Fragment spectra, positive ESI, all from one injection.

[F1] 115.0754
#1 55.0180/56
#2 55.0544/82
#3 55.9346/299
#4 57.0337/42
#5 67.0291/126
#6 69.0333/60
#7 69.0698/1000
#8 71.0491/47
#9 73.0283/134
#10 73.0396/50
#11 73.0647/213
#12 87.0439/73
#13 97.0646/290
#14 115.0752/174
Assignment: C6H11O2+; most likely C6H10O2 as [M+H]+. No structure assigned. (p = 0.85). It comes off at 1.1 min.
Candidates for C6H10O2 [M+H]+, with the chance of each: 5-Hexanolide, CC1CCCC(=O)O1, p=7% | 3-hexenoic acid, CCC=CCC(=O)O, p=5% | Caprolactone, O=C1CCCCCO1, p=4% | 4-propan-2-yloxetan-2-one, CC(C)C1CC(=O)O1, p=3% | 4-ethyl-4-methyloxetan-2-one, CCC1(C)CC(=O)O1, p=3% | something else, p=78%

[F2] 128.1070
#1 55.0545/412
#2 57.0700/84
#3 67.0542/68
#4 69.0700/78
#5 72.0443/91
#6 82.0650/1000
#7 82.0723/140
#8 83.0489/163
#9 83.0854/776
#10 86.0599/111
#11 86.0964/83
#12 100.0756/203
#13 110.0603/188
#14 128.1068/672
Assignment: The ion is C7H14NO+. (p = 1.00). It comes off at 1.2 min.

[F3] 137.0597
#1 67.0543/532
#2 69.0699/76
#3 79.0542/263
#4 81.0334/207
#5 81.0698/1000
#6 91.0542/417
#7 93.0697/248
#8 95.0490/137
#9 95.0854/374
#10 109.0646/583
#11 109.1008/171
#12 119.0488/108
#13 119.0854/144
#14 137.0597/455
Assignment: The ion is C8H9O2+. (p = 1.00). It comes off at 1.7 min.

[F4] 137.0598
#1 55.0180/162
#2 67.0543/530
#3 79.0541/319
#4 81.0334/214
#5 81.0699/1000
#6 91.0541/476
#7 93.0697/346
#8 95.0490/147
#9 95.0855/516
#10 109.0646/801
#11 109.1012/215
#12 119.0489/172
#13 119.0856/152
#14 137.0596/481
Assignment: The ion is C8H9O2+. (p = 1.00). It comes off at 2.8 min.

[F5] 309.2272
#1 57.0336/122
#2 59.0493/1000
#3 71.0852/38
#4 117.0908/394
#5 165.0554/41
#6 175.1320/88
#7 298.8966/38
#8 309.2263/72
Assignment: C15H33O6+; most likely C15H32O6 as [M+H]+. No structure assigned. Likely class: Organooxygen compounds. (p = 0.99). It comes off at 5.0 min.
Candidates for C15H32O6 [M+H]+, with the chance of each: PPG (5), CC(O)COC(C)COC(C)COC(C)COC(C)CO, p=28% | CC(O)COCC(C)OC(C)COCC(C)OC(C)CO, p=8% | CC(O)COC(C)COCC(C)OCC(C)OCC(C)O, p=4% | OCCCOCCCOCCCOCCCOCCCO, p=3% | something else, p=57%

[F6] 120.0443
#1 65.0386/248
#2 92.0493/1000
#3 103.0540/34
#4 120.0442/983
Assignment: The ion is C7H6NO+. Possibly formed in the source. (p = 1.00). It comes off at 5.3 min.

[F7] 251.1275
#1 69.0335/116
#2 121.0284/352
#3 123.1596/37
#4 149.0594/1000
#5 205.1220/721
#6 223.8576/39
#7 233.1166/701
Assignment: C14H19O4+; most likely C14H18O4 as [M+H]+. No structure assigned. Likely class: Organooxygen compounds. (p = 1.00). It comes off at 5.7 min.
Candidates for C14H18O4 [M+H]+, with the chance of each: 5-(4-ethoxyphenyl)-3-methyl-5-oxopentanoic acid, CCOc1ccc(C(=O)CC(C)CC(=O)O)cc1, p=22% | 6-(4-ethoxyphenyl)-6-oxohexanoic acid, CCOc1ccc(C(=O)CCCCC(=O)O)cc1, p=17% | something else, p=61%

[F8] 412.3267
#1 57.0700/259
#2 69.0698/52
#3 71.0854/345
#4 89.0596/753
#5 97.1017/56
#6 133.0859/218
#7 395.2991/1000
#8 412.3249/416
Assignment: C20H46NO7+; most likely C20H42O7 as [M+NH4]+. No structure assigned. Likely class: Organooxygen compounds. (p = 0.91). It comes off at 6.9 min.
Candidates for C20H42O7 [M+NH4]+, with the chance of each: CCCCCCCCOCCOCCOCCOCCOCCOCCO, p=47% | CCCCC(CC)COCCOCCOCCOCCOCCOCCO, p=4% | something else, p=49%

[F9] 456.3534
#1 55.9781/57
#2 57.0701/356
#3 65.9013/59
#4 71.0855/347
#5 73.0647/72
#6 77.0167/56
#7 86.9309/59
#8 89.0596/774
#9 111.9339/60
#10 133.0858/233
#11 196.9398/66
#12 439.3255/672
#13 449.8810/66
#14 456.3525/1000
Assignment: C22H50NO8+; most likely C22H46O8 as [M+NH4]+. No structure assigned. Likely class: Organooxygen compounds. (p = 0.93). It comes off at 6.9 min.
Candidates for C22H46O8 [M+NH4]+, with the chance of each: CCCCCCCCOCCOCCOCCOCCOCCOCCOCCO, p=47% | CCCCC(CC)COCCOCCOCCOCCOCCOCCOCCO, p=9% | something else, p=44%

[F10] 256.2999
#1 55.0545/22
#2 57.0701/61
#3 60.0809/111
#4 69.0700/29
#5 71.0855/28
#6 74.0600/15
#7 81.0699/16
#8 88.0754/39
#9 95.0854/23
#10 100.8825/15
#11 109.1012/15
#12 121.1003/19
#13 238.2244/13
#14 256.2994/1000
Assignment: The ion is C17H38N+. (p = 0.99). It comes off at 6.9 min.

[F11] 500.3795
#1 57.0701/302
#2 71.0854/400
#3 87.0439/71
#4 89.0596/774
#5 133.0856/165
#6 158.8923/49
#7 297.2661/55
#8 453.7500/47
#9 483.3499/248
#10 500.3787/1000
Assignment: C24H54NO9+; most likely C24H50O9 as [M+NH4]+. No structure assigned. (p = 0.95). It comes off at 6.9 min.
Candidates for C24H50O9 [M+NH4]+, with the chance of each: CCCCCCCCOCCOCCOCCOCCOCCOCCOCCOCCO, p=30% | CCCCC(CC)COCCOCCOCCOCCOCCOCCOCCOCCO, p=3% | something else, p=67%

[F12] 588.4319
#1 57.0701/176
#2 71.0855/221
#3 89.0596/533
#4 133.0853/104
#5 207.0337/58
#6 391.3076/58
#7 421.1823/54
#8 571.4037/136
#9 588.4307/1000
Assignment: C28H62NO11+; most likely C28H58O11 as [M+NH4]+. No structure assigned. Likely class: Organooxygen compounds. (p = 0.93). It comes off at 6.9 min.
Candidates for C28H58O11 [M+NH4]+, with the chance of each: CCCCCCCCOCCOCCOCCOCCOCCOCCOCCOCCOCCOCCO, p=46% | something else, p=54%

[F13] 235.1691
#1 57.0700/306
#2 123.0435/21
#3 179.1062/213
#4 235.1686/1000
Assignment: The ion is C15H23O2+. (p = 1.00). It comes off at 7.3 min.

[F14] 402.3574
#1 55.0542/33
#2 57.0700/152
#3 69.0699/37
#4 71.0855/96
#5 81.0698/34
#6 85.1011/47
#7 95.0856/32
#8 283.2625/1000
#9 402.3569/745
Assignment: The ion is C23H48NO4+. (p = 0.99). It comes off at 7.3 min.

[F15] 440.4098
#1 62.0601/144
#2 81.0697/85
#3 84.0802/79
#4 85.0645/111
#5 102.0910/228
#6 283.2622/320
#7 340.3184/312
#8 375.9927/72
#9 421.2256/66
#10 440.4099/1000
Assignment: C27H54NO3+; most likely C27H53NO3 as [M+H]+. No structure assigned. Likely class: Fatty Acyls. (p = 0.96). It comes off at 7.5 min.
Candidates for C27H53NO3 [M+H]+, with the chance of each: CCCCCCCCCCCCCCCC(=O)OCCN1C(C)(C)CC(O)CC1(C)C (in silico), p=20% | something else, p=80%

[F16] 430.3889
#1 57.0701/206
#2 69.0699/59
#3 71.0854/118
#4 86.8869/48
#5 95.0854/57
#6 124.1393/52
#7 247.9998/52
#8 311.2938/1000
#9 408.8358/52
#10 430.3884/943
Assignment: The ion is C25H52NO4+. (p = 0.93). It comes off at 7.7 min.
Candidates for C25H52NO4 [M]+, with the chance of each: bis(2-hydroxyethyl)-methyl-(2-octadecanoyloxyethyl)azanium, CCCCCCCCCCCCCCCCCC(=O)OCC[N+](C)(CCO)CCO, p=36% | something else, p=64%

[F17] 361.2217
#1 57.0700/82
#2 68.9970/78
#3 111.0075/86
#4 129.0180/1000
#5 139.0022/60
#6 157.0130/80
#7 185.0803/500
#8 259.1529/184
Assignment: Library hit: Tributyl citrate; C18H32O7; [M+H]+; CCCCOC(=O)CC(O)(CC(=O)OCCCC)C(=O)OCCCC. Belongs to Carboxylic acids and derivatives. It comes off at 7.7 min.

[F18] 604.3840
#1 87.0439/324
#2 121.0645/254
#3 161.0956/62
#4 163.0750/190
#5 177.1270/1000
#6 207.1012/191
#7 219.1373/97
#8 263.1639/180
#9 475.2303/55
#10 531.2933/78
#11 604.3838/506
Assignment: The ion is C34H54NO8+. Likely class: Benzene and substituted derivatives. (p = 0.98). It comes off at 7.8 min.

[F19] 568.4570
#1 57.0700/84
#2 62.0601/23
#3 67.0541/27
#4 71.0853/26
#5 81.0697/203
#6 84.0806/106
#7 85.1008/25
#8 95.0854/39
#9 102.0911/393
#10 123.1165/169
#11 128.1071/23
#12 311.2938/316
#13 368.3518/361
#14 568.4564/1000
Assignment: The ion is C33H62NO6+. Likely class: Fatty Acyls. (p = 0.99). It comes off at 8.0 min.

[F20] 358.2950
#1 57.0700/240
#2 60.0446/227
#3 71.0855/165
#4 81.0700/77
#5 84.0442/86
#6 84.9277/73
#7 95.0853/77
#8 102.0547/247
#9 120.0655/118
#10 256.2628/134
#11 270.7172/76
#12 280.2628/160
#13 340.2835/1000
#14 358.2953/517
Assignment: The ion is C20H40NO4+. (p = 1.00). It comes off at 8.1 min.

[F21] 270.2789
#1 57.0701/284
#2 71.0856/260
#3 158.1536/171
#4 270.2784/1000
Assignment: C17H36NO+; most likely C17H35NO as [M+H]+. No structure assigned. (p = 0.97). It comes off at 8.6 min.
Candidates for C17H35NO [M+H]+, with the chance of each: N,N-bis(2-ethylhexyl)formamide, CCCCC(CC)CN(C=O)CC(CC)CCCC, p=28% | N,N-dioctylformamide, CCCCCCCCN(C=O)CCCCCCCC, p=6% | N-octylnonanamide, CCCCCCCCNC(=O)CCCCCCCC, p=4% | something else, p=62%

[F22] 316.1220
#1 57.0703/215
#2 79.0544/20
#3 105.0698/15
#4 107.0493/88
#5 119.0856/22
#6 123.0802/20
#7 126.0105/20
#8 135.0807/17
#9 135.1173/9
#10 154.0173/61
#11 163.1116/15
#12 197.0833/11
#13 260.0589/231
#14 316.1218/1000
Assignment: Bumetrizole, C17H18ClN3O, [M+H]+, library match (level 2). SMILES Cc1cc(-n2nc3ccc(Cl)cc3n2)c(O)c(C(C)(C)C)c1. It comes off at 9.4 min.

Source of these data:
MS platform: Q Exactive
Run type: blank
Study: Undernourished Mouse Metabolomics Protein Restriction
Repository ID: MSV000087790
